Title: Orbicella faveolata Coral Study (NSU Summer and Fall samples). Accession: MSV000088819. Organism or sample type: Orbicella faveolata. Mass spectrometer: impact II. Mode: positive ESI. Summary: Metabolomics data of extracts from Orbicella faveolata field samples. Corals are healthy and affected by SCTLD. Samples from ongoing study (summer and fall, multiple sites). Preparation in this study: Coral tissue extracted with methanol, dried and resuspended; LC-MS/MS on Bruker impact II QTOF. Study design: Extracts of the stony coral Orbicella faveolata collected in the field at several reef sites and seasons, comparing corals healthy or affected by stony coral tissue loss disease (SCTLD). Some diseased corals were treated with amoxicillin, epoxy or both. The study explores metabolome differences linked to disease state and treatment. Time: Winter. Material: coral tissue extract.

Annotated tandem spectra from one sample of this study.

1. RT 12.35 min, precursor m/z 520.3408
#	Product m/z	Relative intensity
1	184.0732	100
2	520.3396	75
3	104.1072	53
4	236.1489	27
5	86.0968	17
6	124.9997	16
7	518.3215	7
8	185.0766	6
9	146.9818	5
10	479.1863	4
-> C26H51NO7P+; most likely C26H50NO7P as [M+H]+. No structure assigned.
Fragment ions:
520.3396 C26H51NO7P+ (precursor)
124.9997 C2H6O4P+
104.1072 C5H14NO+
86.0968 C5H12N+

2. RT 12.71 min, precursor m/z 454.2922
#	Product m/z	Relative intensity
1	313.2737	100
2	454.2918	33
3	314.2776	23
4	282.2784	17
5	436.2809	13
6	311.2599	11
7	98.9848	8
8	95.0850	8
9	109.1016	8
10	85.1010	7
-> [M+H]+ of LPE 16:0, C21H44NO7P (rule-based lipid annotation).
Fragment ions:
454.2918 C21H45NO7P+ (precursor)
436.2809 C21H43NO6P+
313.2737 C19H37O3+
282.2784 C18H36NO+
109.1016 C8H13+
98.9848 H4O4P+
95.0850 C7H11+
85.1010 C6H13+

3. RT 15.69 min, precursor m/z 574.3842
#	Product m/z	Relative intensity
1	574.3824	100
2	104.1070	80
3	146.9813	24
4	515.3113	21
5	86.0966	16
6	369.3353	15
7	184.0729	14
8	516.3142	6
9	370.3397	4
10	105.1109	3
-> C28H58NNaO7P+; most likely C28H58NO7P as [M+Na]+. No structure assigned.
Fragment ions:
574.3824 C28H58NNaO7P+ (precursor)
515.3113 C25H49NaO7P+
369.3353 C23H45O3+
146.9813 C2H5NaO4P+
104.1070 C5H14NO+
86.0966 C5H12N+

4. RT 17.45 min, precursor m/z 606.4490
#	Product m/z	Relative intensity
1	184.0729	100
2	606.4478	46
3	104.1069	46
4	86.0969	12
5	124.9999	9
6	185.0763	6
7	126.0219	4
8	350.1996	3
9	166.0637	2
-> [M+H]+ of LPC 24:1, C32H64NO7P (rule-based lipid annotation). Double-bond position and branching are not determined.
Fragment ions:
606.4478 C32H65NO7P+ (precursor)
124.9999 C2H6O4P+
104.1069 C5H14NO+
86.0969 C5H12N+

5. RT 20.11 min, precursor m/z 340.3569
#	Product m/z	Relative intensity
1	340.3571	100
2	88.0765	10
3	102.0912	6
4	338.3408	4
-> C22H46NO+; most likely C22H45NO as [M+H]+. No structure assigned.
Ranked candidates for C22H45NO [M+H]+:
Docosanamide, CCCCCCCCCCCCCCCCCCCCCC(N)=O 41%
none of these 59%
Fragment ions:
340.3571 C22H46NO+ (precursor)
102.0912 C5H12NO+
88.0765 C4H10NO+

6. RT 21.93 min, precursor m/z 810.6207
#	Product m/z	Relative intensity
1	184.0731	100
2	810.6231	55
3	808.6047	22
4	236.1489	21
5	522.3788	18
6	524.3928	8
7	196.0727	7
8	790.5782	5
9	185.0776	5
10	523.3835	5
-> DGTS or DGTA betaine lipid; DGTS 40:7; C50H83NO7; [M+H]+. Only the total of carbons and double bonds is known.
Fragment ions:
810.6231 C50H84NO7+ (precursor)
524.3928 C30H54NO6+
522.3788 C30H52NO6+
236.1489 C10H22NO5+

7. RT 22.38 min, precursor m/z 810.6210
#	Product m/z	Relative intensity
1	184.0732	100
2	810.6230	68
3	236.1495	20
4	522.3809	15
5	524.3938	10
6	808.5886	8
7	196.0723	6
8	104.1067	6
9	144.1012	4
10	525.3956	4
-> Lipid: DGTS 40:7 (C50H83NO7, [M+H]+). Only the total of carbons and double bonds is known.
Fragment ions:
810.6230 C50H84NO7+ (precursor)
524.3938 C30H54NO6+
522.3809 C30H52NO6+
236.1495 C10H22NO5+
144.1012 C7H14NO2+
